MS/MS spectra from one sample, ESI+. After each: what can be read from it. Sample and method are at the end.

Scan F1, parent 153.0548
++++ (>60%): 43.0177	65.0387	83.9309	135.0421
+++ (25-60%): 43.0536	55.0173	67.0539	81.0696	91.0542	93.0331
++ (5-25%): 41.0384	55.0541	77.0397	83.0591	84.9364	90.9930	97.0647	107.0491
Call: Composition C8H9O3+; not identified further.
Assigned peaks: 41.0384 C3H5+; 43.0177 C2H3O+; 55.0173 C3H3O+ loss of C5H6O2; 55.0541 C4H7+ loss of C4H2O3; 65.0387 C5H5+ loss of C3H4O3; 67.0539 C5H7+ loss of C3H2O3; 81.0696 C6H9+ loss of C2O3; 91.0542 C7H7+ loss of CH2O3; 93.0331 C6H5O+ loss of C2H4O2; 97.0647 C6H9O+ loss of C2O2; 107.0491 C7H7O+ loss of CH2O2
Candidates for C8H8O3 [M+H]+, with the chance of each: Tetrahydrophthalic anhydride, O=C1OC(=O)C2CC=CCC12 24%; 9-methylidene-3,7-dioxatricyclo[4.3.0.02,4]nonan-8-one, C=C1C(=O)OC2CC3OC3C12 14%; something else 62%

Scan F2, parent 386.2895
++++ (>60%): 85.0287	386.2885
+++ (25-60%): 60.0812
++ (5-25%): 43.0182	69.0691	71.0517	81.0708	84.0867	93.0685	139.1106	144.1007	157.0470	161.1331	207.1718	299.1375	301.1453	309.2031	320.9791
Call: Lipid: CAR 14:1;O (C21H39NO5, [M+H]+). The places of the oxygens and of any double bond are not determined.
Assigned peaks: 43.0182 C2H3O+; 60.0812 C3H10N+; 69.0691 C5H9+; 85.0287 C4H5O2+; 139.1106 C9H15O+; 161.1331 C12H17+; 386.2885 C21H40NO5+ precursor

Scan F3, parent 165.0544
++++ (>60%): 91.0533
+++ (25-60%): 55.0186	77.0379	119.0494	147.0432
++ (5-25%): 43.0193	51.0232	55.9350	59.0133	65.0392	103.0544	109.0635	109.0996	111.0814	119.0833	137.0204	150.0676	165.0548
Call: Composition C9H9O3+; not identified further.
Assigned peaks: 51.0232 C4H3+; 55.0186 C3H3O+; 59.0133 C2H3O2+; 65.0392 C5H5+; 77.0379 C6H5+ loss of C3H4O3; 91.0533 C7H7+ loss of C2H2O3; 103.0544 C8H7+ loss of CH2O3; 119.0494 C8H7O+ loss of CH2O2; 147.0432 C9H7O2+ loss of H2O; 165.0548 C9H9O3+ precursor

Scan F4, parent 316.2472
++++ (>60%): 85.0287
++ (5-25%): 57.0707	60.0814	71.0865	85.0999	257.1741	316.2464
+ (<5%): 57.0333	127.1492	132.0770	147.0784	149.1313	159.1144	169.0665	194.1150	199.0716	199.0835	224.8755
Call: Lipid: CAR 10:0 (C17H33NO4, [M+H]+). Branching and the place of the chain on the backbone are not determined.
Assigned peaks: 57.0333 C3H5O+; 57.0707 C4H9+; 60.0814 C3H10N+; 85.0287 C4H5O2+; 257.1741 C14H25O4+ loss of C3H9N; 316.2464 C17H34NO4+ precursor

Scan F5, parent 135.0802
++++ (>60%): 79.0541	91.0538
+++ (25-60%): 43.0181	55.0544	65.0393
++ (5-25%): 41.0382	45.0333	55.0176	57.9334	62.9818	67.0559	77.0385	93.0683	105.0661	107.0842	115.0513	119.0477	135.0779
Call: Composition C9H11O+; not identified further.
Assigned peaks: 41.0382 C3H5+ loss of C6H6O; 43.0181 C2H3O+ loss of C7H8; 45.0333 C2H5O+ loss of C7H6; 55.0176 C3H3O+ loss of C6H8; 55.0544 C4H7+ loss of C5H4O; 65.0393 C5H5+ loss of C4H6O; 77.0385 C6H5+ loss of C3H6O; 79.0541 C6H7+ loss of C3H4O; 91.0538 C7H7+ loss of C2H4O

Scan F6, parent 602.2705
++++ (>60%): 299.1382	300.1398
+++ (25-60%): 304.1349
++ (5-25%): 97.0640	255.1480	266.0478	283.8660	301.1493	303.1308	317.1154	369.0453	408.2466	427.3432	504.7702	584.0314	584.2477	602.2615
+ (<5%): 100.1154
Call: No confident match or formula.

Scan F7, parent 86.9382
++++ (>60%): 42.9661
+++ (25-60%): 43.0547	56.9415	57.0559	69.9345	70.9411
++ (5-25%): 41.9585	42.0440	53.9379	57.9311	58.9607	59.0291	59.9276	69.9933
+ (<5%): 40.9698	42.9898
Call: Unassigned.

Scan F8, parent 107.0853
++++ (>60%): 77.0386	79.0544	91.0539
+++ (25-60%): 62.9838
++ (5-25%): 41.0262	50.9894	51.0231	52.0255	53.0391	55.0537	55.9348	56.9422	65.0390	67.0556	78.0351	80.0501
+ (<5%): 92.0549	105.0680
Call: Composition C8H11+; not identified further.
Assigned peaks: 51.0231 C4H3+ loss of C4H8; 53.0391 C4H5+ loss of C4H6; 55.0537 C4H7+ loss of C4H4; 65.0390 C5H5+ loss of C3H6; 77.0386 C6H5+ loss of C2H6; 79.0544 C6H7+ loss of C2H4; 91.0539 C7H7+ loss of CH4

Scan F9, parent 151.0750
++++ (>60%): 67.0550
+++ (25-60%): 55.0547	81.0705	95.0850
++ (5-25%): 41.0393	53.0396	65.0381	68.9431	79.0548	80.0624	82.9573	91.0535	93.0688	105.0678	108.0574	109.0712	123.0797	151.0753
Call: Composition C9H11O2+; not identified further.
Assigned peaks: 41.0393 C3H5+; 55.0547 C4H7+ loss of C5H4O2; 65.0381 C5H5+ loss of C4H6O2; 67.0550 C5H7+ loss of C4H4O2; 79.0548 C6H7+ loss of C3H4O2; 81.0705 C6H9+ loss of C3H2O2; 91.0535 C7H7+ loss of C2H4O2; 93.0688 C7H9+ loss of C2H2O2; 95.0850 C7H11+ loss of C2O2; 108.0574 C7H8O+•; 123.0797 C8H11O+ loss of CO; 151.0753 C9H11O2+ precursor
Candidates for C9H10O2 [M+H]+, with the chance of each: CC1=CC(=O)C(C)=C(C)C1=O 9%; CC=Cc1ccc(C)c(=O)o1 (in silico) 3%; something else 88%

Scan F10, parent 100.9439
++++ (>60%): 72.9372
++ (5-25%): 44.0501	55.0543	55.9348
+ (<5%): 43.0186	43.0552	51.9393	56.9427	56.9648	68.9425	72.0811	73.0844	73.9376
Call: Unknown.

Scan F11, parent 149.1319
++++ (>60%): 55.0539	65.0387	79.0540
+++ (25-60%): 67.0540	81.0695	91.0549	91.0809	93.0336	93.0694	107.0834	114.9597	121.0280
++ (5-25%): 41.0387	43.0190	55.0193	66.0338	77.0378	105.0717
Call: Composition C11H17+; not identified further.
Assigned peaks: 41.0387 C3H5+; 55.0539 C4H7+ loss of C7H10; 65.0387 C5H5+ loss of C6H12; 67.0540 C5H7+ loss of C6H10; 77.0378 C6H5+ loss of C5H12; 79.0540 C6H7+ loss of C5H10; 81.0695 C6H9+ loss of C5H8; 91.0549 C7H7+ loss of C4H10; 93.0694 C7H9+ loss of C4H8

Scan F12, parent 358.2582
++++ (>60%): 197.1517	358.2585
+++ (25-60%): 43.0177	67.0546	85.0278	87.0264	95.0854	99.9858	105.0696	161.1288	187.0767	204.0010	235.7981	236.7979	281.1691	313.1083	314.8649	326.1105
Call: [M+H]+ of CAR 12:1;O, C19H35NO5 (rule-based lipid annotation).
Assigned peaks: 43.0177 C2H3O+; 67.0546 C5H7+; 85.0278 C4H5O2+; 95.0854 C7H11+; 105.0696 C8H9+; 358.2585 C19H36NO5+ precursor

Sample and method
Species: Homo sapiens
MS platform: 6545 Q-TOF LC/MS
Title: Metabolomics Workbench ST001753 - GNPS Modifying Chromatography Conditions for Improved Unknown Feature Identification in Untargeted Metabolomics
Keywords: GNPS
